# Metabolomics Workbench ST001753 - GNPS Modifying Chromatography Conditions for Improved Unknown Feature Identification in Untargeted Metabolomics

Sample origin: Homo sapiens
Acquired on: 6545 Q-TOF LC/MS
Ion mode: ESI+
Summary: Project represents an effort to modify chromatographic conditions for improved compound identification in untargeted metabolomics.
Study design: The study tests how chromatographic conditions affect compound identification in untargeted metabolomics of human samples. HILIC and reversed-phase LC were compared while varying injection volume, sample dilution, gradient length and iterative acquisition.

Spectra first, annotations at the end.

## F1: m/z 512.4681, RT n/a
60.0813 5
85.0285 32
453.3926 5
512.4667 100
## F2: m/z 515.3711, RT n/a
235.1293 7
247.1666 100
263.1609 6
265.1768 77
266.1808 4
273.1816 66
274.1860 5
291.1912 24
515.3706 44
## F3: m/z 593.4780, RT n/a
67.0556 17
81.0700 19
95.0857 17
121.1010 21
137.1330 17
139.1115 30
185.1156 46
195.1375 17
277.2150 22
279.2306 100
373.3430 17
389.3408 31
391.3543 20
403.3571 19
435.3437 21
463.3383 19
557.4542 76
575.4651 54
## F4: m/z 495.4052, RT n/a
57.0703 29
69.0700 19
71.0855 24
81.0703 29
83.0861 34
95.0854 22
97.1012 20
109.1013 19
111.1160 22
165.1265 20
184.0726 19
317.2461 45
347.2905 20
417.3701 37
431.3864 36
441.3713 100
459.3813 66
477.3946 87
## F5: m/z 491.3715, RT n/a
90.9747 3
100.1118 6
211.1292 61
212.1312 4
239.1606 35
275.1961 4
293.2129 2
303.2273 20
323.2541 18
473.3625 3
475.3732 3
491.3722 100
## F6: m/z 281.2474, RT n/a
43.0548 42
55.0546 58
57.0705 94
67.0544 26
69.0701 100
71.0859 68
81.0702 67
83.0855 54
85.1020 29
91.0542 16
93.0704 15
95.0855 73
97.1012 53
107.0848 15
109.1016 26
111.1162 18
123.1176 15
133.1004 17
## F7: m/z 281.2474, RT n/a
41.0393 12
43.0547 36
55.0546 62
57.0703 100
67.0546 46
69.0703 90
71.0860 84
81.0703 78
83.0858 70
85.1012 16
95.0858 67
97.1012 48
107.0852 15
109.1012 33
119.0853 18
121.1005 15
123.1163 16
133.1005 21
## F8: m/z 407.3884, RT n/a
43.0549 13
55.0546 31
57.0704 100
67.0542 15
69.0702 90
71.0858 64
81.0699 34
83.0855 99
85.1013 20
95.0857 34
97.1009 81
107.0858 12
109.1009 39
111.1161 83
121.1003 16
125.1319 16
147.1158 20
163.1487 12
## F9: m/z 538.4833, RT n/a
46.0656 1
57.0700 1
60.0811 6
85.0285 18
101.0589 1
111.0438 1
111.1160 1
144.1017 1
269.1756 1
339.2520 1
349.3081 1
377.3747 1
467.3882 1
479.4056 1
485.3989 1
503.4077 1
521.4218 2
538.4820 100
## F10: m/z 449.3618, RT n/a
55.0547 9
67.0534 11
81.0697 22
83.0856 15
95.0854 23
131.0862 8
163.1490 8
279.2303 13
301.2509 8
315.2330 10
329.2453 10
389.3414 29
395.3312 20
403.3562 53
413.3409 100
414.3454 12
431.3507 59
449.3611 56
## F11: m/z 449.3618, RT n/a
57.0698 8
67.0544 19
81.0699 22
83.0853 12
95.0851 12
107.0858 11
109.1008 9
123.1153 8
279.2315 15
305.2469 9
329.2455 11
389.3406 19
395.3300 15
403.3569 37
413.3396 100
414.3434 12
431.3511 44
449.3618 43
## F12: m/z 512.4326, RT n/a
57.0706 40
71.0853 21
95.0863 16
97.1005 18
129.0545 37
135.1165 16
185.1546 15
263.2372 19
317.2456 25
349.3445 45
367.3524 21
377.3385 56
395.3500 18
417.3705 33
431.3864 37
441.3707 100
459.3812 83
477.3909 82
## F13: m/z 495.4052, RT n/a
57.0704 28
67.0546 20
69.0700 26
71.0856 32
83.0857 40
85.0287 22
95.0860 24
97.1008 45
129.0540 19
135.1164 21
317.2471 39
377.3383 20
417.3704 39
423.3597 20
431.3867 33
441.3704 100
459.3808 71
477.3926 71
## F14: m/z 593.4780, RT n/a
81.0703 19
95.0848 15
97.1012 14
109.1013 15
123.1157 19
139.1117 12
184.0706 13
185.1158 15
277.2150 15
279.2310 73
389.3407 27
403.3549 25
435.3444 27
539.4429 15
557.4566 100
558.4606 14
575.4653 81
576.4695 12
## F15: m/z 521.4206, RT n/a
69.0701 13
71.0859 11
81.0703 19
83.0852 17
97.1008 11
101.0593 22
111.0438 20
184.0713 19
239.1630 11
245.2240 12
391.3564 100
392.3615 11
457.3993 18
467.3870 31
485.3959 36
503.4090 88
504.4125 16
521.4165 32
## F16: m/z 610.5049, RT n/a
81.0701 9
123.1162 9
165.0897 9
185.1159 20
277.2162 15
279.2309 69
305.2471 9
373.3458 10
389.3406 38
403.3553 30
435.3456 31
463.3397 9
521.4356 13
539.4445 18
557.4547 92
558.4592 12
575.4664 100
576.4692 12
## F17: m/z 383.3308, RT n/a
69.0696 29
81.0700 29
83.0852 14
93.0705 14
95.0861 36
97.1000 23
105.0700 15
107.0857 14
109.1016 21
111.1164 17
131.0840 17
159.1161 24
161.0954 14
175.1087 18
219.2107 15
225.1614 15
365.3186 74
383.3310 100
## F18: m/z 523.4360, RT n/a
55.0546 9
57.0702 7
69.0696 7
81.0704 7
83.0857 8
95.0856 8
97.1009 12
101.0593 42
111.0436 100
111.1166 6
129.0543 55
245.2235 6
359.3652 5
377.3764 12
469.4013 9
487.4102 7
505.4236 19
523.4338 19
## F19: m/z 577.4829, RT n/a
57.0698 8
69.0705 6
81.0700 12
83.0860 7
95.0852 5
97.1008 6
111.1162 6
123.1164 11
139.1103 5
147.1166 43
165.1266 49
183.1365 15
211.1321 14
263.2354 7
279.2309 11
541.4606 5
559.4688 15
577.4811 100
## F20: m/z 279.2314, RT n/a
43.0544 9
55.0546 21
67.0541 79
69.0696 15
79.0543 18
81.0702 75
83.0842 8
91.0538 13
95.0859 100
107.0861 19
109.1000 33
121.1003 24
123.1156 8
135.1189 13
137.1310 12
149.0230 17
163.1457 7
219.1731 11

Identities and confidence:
F1 (512.4681): CAR 24:0, C31H61NO4, [M+H]+; acylcarnitine by its class-specific fragments. Branching and the place of the chain on the backbone are not determined.
Assigned peaks: 512.4667 = precursor | 453.3926 = C28H53O4+ (C3H9N lost) | 85.0285 = C4H5O2+ | 60.0813 = C3H10N+
F2 (515.3711): Unknown.
F3 (593.4780): Composition C36H65O6+; not identified further. Confidence 0.96.
Assigned peaks: 575.4651 = C36H63O5+ (H2O lost) | 557.4542 = C36H61O4+ (2 H2O lost) | 403.3571 = C27H47O2+ | 389.3408 = C26H45O2+ | 279.2306 = C18H31O2+ | 277.2150 = C18H29O2+ | 195.1375 = C12H19O2+ | 139.1115 = C9H15O+ | 137.1330 = C10H17+ | 121.1010 = C9H13+ | 95.0857 = C7H11+ | 81.0700 = C6H9+
F4 (495.4052): Best ion formula, uncertain: C30H55O5+. Confidence 0.82.
Assigned peaks: 477.3946 = C30H53O4+ (H2O lost) | 459.3813 = C30H51O3+ (2 H2O lost) | 441.3713 = C30H49O2+ (3 H2O lost) | 431.3864 = C29H51O2+ (CH2O2 + H2O lost) | 417.3701 = C28H49O2+ (C2H6O3 lost) | 184.0726 = C9H12O4+• | 165.1265 = C11H17O+ | 111.1160 = C8H15+ | 109.1013 = C8H13+ | 97.1012 = C7H13+ | 95.0854 = C7H11+ | 83.0861 = C6H11+ | 81.0703 = C6H9+ | 71.0855 = C5H11+ | 69.0700 = C5H9+ | 57.0703 = C4H9+
F5 (491.3715): Unassigned.
F6 (281.2474): Composition C18H33O2+; not identified further. Confidence 1.00.
Candidates for C18H34O3 [M+H-H2O]+, with the chance of each: 30% 10-Oxooctadecanoic acid, CCCCCCCCC(=O)CCCCCCCCC(=O)O | 3% FA 18:1+1O, CCCCCCCCC1OC1CCCCCCCC(=O)O | 67% not listed
Assigned peaks: 133.1004 = C10H13+ | 111.1162 = C8H15+ | 109.1016 = C8H13+ | 107.0848 = C8H11+ | 97.1012 = C7H13+ | 95.0855 = C7H11+ | 93.0704 = C7H9+ | 91.0542 = C7H7+ | 83.0855 = C6H11+ | 81.0702 = C6H9+ | 71.0859 = C5H11+ | 69.0701 = C5H9+ | 67.0544 = C5H7+ | 57.0705 = C4H9+ | 55.0546 = C4H7+ | 43.0548 = C3H7+
F7 (281.2474): Composition C18H33O2+; not identified further. Confidence 1.00.
Candidates for C18H34O3 [M+H-H2O]+, with the chance of each: 30% 10-Oxooctadecanoic acid, CCCCCCCCC(=O)CCCCCCCCC(=O)O | 3% FA 18:1+1O, CCCCCCCCC1OC1CCCCCCCC(=O)O | 67% not listed
Assigned peaks: 133.1005 = C10H13+ | 123.1163 = C9H15+ | 121.1005 = C9H13+ | 119.0853 = C9H11+ | 109.1012 = C8H13+ | 107.0852 = C8H11+ | 97.1012 = C7H13+ | 95.0858 = C7H11+ | 85.1012 = C6H13+ | 83.0858 = C6H11+ | 81.0703 = C6H9+ | 71.0860 = C5H11+ | 69.0703 = C5H9+ | 67.0546 = C5H7+ | 57.0703 = C4H9+ | 55.0546 = C4H7+ | 43.0547 = C3H7+ | 41.0393 = C3H5+
F8 (407.3884): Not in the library, but it fragments like FA 22:1 offset by +68.0626 = +C5H8. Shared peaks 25, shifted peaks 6. Ion C27H51O2+, neutral C27H50O2. The scaffold is a hypothesis.
Assigned peaks: 163.1487 = C12H19+ | 147.1158 = C11H15+ | 125.1319 = C9H17+ | 121.1003 = C9H13+ | 111.1161 = C8H15+ | 109.1009 = C8H13+ | 107.0858 = C8H11+ | 97.1009 = C7H13+ | 95.0857 = C7H11+ | 85.1013 = C6H13+ | 83.0855 = C6H11+ | 81.0699 = C6H9+ | 71.0858 = C5H11+ | 69.0702 = C5H9+ | 67.0542 = C5H7+ | 57.0704 = C4H9+ | 55.0546 = C4H7+
F9 (538.4833): Level 3: CAR 26:1 | C33H63NO4 | [M+H]+. The chain is known only by its carbons and double bonds.
Assigned peaks: 538.4820 = precursor | 349.3081 = C23H41O2+ | 339.2520 = C20H35O4+ | 144.1017 = C7H14NO2+ | 111.1160 = C8H15+ | 111.0438 = C6H7O2+ | 101.0589 = C5H9O2+ | 85.0285 = C4H5O2+ | 60.0811 = C3H10N+ | 57.0700 = C4H9+ | 46.0656 = C2H8N+
F10 (449.3618): Composition C28H49O4+; not identified further.
Assigned peaks: 449.3611 = precursor | 431.3507 = C28H47O3+ (H2O lost) | 413.3409 = C28H45O2+ (2 H2O lost) | 403.3562 = C27H47O2+ (CH2O2 lost) | 395.3312 = C28H43O+ (3 H2O lost) | 389.3414 = C26H45O2+ (C2H4O2 lost) | 301.2509 = C21H33O+ | 279.2303 = C18H31O2+ | 131.0862 = C10H11+ | 95.0854 = C7H11+ | 83.0856 = C6H11+ | 81.0697 = C6H9+ | 67.0534 = C5H7+ | 55.0547 = C4H7+
F11 (449.3618): Composition C28H49O4+; not identified further. Confidence 0.94.
Assigned peaks: 449.3618 = precursor | 431.3511 = C28H47O3+ (H2O lost) | 413.3396 = C28H45O2+ (2 H2O lost) | 403.3569 = C27H47O2+ (CH2O2 lost) | 395.3300 = C28H43O+ (3 H2O lost) | 389.3406 = C26H45O2+ (C2H4O2 lost) | 305.2469 = C20H33O2+ | 279.2315 = C18H31O2+ | 109.1008 = C8H13+ | 107.0858 = C8H11+ | 95.0851 = C7H11+ | 83.0853 = C6H11+ | 81.0699 = C6H9+ | 67.0544 = C5H7+ | 57.0698 = C4H9+
F12 (512.4326): Ion C30H58NO5+, likely [M+NH4]+ of C30H54O5; structure open. Confidence 0.95.
Assigned peaks: 477.3909 = C30H53O4+ (H2O + NH3 lost) | 459.3812 = C30H51O3+ (2 H2O + NH3 lost) | 441.3707 = C30H49O2+ (H9NO3 lost) | 431.3864 = C29H51O2+ (CH7NO3 lost) | 417.3705 = C28H49O2+ (C2H9NO3 lost) | 395.3500 = C25H47O3+ | 349.3445 = C24H45O+ | 263.2372 = C18H31O+ | 135.1165 = C10H15+ | 129.0545 = C6H9O3+ | 97.1005 = C7H13+ | 95.0863 = C7H11+ | 71.0853 = C5H11+ | 57.0706 = C4H9+
F13 (495.4052): Best ion formula, uncertain: C30H55O5+. Confidence 0.77.
Assigned peaks: 477.3926 = C30H53O4+ (H2O lost) | 459.3808 = C30H51O3+ (2 H2O lost) | 441.3704 = C30H49O2+ (3 H2O lost) | 431.3867 = C29H51O2+ (CH2O2 + H2O lost) | 423.3597 = C30H47O+ (H8O4 lost) | 417.3704 = C28H49O2+ (C2H6O3 lost) | 135.1164 = C10H15+ | 129.0540 = C6H9O3+ | 97.1008 = C7H13+ | 95.0860 = C7H11+ | 85.0287 = C4H5O2+ | 83.0857 = C6H11+ | 71.0856 = C5H11+ | 69.0700 = C5H9+ | 67.0546 = C5H7+ | 57.0704 = C4H9+
F14 (593.4780): Composition C36H65O6+; not identified further.
Assigned peaks: 575.4653 = C36H63O5+ (H2O lost) | 557.4566 = C36H61O4+ (2 H2O lost) | 539.4429 = C36H59O3+ (3 H2O lost) | 435.3444 = C27H47O4+ | 403.3549 = C27H47O2+ | 389.3407 = C26H45O2+ | 279.2310 = C18H31O2+ | 277.2150 = C18H29O2+ | 139.1117 = C9H15O+ | 123.1157 = C9H15+ | 109.1013 = C8H13+ | 97.1012 = C7H13+ | 95.0848 = C7H11+ | 81.0703 = C6H9+
F15 (521.4206): Precursor ion composition C32H57O5+; no structure assigned.
Assigned peaks: 521.4165 = precursor | 503.4090 = C32H55O4+ (H2O lost) | 485.3959 = C32H53O3+ (2 H2O lost) | 467.3870 = C32H51O2+ (3 H2O lost) | 391.3564 = C26H47O2+ | 239.1630 = C14H23O3+ | 111.0438 = C6H7O2+ | 101.0593 = C5H9O2+ | 97.1008 = C7H13+ | 83.0852 = C6H11+ | 81.0703 = C6H9+ | 71.0859 = C5H11+ | 69.0701 = C5H9+
F16 (610.5049): Ion C36H68NO6+, likely [M+NH4]+ of C36H64O6; structure open. Confidence 0.97.
Assigned peaks: 575.4664 = C36H63O5+ (H2O + NH3 lost) | 557.4547 = C36H61O4+ (2 H2O + NH3 lost) | 539.4445 = C36H59O3+ (H9NO3 lost) | 521.4356 = C36H57O2+ (H11NO4 lost) | 435.3456 = C27H47O4+ | 403.3553 = C27H47O2+ | 389.3406 = C26H45O2+ | 373.3458 = C26H45O+ | 305.2471 = C20H33O2+ | 279.2309 = C18H31O2+ | 277.2162 = C18H29O2+ | 185.1159 = C10H17O3+ | 165.0897 = C10H13O2+ | 123.1162 = C9H15+ | 81.0701 = C6H9+
F17 (383.3308): Composition C27H43O+; not identified further. Confidence 0.96.
Candidates, with the chance of each: 6% 3,5-cholestadien-7-one, CC(C)CCCC(C)C1CCC2C3C(=O)C=C4C=CCCC4(C)C3CCC12C as [M+H]+ | 4% alfacalcidol, C=C1C(=CC=C2CCCC3(C)C2CCC3C(C)CCCC(C)C)CC(O)CC1O as [M+H-H2O]+ | 3% 5alpha-Cholestane-3,6-dione, CC(C)CCCC(C)C1CCC2C3CC(=O)C4CC(=O)CCC4(C)C3CCC12C as [M+H-H2O]+ | 87% not listed
Assigned peaks: 383.3310 = precursor | 365.3186 = C27H41+ (H2O lost) | 219.2107 = C16H27+ | 161.0954 = C11H13O+ | 159.1161 = C12H15+ | 111.1164 = C8H15+ | 109.1016 = C8H13+ | 107.0857 = C8H11+ | 105.0700 = C8H9+ | 97.1000 = C7H13+ | 95.0861 = C7H11+ | 93.0705 = C7H9+ | 83.0852 = C6H11+ | 81.0700 = C6H9+ | 69.0696 = C5H9+
F18 (523.4360): Best ion formula, uncertain: C32H59O5+. Confidence 0.69.
Assigned peaks: 523.4338 = precursor | 505.4236 = C32H57O4+ (H2O lost) | 469.4013 = C32H53O2+ (3 H2O lost) | 377.3764 = C26H49O+ | 359.3652 = C26H47+ | 129.0543 = C6H9O3+ | 111.1166 = C8H15+ | 111.0436 = C6H7O2+ | 101.0593 = C5H9O2+ | 97.1009 = C7H13+ | 95.0856 = C7H11+ | 83.0857 = C6H11+ | 81.0704 = C6H9+ | 69.0696 = C5H9+ | 57.0702 = C4H9+ | 55.0546 = C4H7+
F19 (577.4829): Best ion formula, uncertain: C36H65O5+.
Assigned peaks: 577.4811 = precursor | 559.4688 = C36H63O4+ (H2O lost) | 541.4606 = C36H61O3+ (2 H2O lost) | 279.2309 = C18H31O2+ | 263.2354 = C18H31O+ | 211.1321 = C12H19O3+ | 165.1266 = C11H17O+ | 147.1166 = C11H15+ | 123.1164 = C9H15+ | 111.1162 = C8H15+ | 97.1008 = C7H13+ | 95.0852 = C7H11+ | 83.0860 = C6H11+ | 81.0700 = C6H9+ | 69.0705 = C5H9+ | 57.0698 = C4H9+
F20 (279.2314): Composition C18H31O2+; not identified further. Class: Fatty Acyls.
Assigned peaks: 219.1731 = C15H23O+ (C3H8O lost) | 123.1156 = C9H15+ | 121.1003 = C9H13+ | 109.1000 = C8H13+ | 107.0861 = C8H11+ | 95.0859 = C7H11+ | 91.0538 = C7H7+ | 81.0702 = C6H9+ | 79.0543 = C6H7+ | 69.0696 = C5H9+ | 67.0541 = C5H7+ | 55.0546 = C4H7+ | 43.0544 = C3H7+
